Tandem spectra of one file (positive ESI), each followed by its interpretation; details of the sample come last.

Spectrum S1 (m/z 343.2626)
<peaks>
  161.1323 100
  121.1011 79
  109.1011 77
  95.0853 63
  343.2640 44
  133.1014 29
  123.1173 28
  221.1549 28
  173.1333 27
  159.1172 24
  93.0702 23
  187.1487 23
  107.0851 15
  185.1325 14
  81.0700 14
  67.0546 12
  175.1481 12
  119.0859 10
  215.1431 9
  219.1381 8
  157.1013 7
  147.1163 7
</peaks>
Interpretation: Ion formula C23H35O2+; adduct and structure open. Confidence 0.98. Eluted at 382 s.
Peak assignments: m/z 343.2640 precursor; m/z 219.1381 C14H19O2+; m/z 215.1431 C15H19O+; m/z 187.1487 C14H19+; m/z 185.1325 C14H17+; m/z 175.1481 C13H19+; m/z 161.1323 C12H17+; m/z 159.1172 C12H15+; m/z 157.1013 C12H13+; m/z 147.1163 C11H15+; m/z 133.1014 C10H13+; m/z 123.1173 C9H15+; m/z 121.1011 C9H13+; m/z 119.0859 C9H11+; m/z 109.1011 C8H13+; m/z 107.0851 C8H11+; m/z 95.0853 C7H11+; m/z 93.0702 C7H9+; m/z 81.0700 C6H9+; m/z 67.0546 C5H7+

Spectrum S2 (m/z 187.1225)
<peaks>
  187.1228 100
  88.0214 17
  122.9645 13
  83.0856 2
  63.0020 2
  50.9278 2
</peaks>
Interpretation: No confident match or formula. Eluted at 489 s.

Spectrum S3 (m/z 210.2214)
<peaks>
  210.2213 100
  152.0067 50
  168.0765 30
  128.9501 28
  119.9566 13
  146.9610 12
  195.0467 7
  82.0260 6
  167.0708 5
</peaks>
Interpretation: Not annotated. Eluted at 574 s.

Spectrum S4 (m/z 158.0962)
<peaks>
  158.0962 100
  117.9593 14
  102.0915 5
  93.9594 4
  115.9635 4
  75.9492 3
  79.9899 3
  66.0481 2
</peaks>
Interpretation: Unassigned. Eluted at 614 s.

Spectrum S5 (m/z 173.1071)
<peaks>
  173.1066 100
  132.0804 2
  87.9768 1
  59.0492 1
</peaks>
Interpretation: Ion formula C11H13N2+; adduct and structure open. Confidence 0.97. Eluted at 670 s.
Peak assignments: m/z 173.1066 precursor; m/z 132.0804 C9H10N+ (C2H3N lost)

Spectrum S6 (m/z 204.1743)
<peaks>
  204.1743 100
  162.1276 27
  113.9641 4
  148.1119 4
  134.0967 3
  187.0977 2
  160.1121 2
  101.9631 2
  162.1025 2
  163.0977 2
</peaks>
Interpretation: Ion formula C14H22N+; adduct and structure open. Confidence 1.00. Eluted at 702 s.
Peak assignments: m/z 204.1743 precursor; m/z 162.1276 C11H16N+ (C3H6 lost); m/z 160.1121 C11H14N+ (C3H8 lost); m/z 148.1119 C10H14N+ (C4H8 lost); m/z 134.0967 C9H12N+ (C5H10 lost)

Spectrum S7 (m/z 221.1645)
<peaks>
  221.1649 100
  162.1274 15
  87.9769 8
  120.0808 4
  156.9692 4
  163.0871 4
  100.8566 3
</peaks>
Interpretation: Ion formula C13H21N2O+; adduct and structure open. Confidence 0.99. Eluted at 703 s.
Peak assignments: m/z 221.1649 precursor; m/z 163.0871 C9H11N2O+ (C4H10 lost); m/z 162.1274 C11H16N+ (C2H5NO lost); m/z 120.0808 C8H10N+
Structure candidates for C13H20N2O [M+H]+, most likely first: 3-(1-phenylpropan-2-ylamino)butanamide, CC(CC(N)=O)NC(C)Cc1ccccc1, p=11%; something else, p=89%

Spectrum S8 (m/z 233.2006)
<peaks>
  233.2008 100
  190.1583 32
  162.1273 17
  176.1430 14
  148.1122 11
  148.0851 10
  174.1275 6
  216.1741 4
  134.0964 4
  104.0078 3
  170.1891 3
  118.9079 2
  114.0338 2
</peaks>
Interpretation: Ion C15H25N2+, likely [M+H]+ of C15H24N2; structure open. Confidence 0.85. Eluted at 705 s.
Peak assignments: m/z 233.2008 precursor; m/z 216.1741 C15H22N+ (NH3 lost); m/z 190.1583 C13H20N+ (C2H5N lost); m/z 176.1430 C12H18N+ (C3H7N lost); m/z 174.1275 C12H16N+ (C3H9N lost); m/z 162.1273 C11H16N+ (C4H9N lost); m/z 148.1122 C10H14N+ (C5H11N lost); m/z 134.0964 C9H12N+ (C6H13N lost)

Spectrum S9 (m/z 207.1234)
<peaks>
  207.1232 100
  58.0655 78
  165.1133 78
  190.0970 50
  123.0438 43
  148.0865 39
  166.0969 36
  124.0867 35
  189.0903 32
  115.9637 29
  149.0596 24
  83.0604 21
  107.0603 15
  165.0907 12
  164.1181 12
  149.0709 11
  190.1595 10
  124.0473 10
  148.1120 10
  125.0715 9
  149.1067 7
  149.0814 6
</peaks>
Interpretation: Ion formula C10H15N4O+; adduct and structure open. Confidence 0.98. Eluted at 708 s.
Peak assignments: m/z 207.1232 precursor; m/z 190.0970 C10H12N3O+ (NH3 lost); m/z 189.0903 C10H11N3O+•; m/z 166.0969 C8H12N3O+ (C2H3N lost); m/z 165.1133 C8H13N4+ (C2H2O lost); m/z 164.1181 C9H14N3+ (HNCO lost); m/z 149.1067 C9H13N2+ (CH2N2O lost); m/z 149.0814 C7H9N4+ (C3H6O lost); m/z 149.0709 C8H9N2O+ (C2H6N2 lost); m/z 148.0865 C8H10N3+ (C2H5NO lost); m/z 125.0715 C6H9N2O+ (C4H6N2 lost); m/z 124.0867 C6H10N3+ (C4H5NO lost); m/z 107.0603 C6H7N2+; m/z 83.0604 C4H7N2+; m/z 58.0655 C3H8N+

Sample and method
Sample origin: Rattus
Acquired on: Q Exactive
Preparation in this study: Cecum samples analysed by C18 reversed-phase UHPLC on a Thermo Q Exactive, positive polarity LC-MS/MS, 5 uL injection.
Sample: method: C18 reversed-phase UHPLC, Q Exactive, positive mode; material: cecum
Dataset: SEED - Rat Cecum
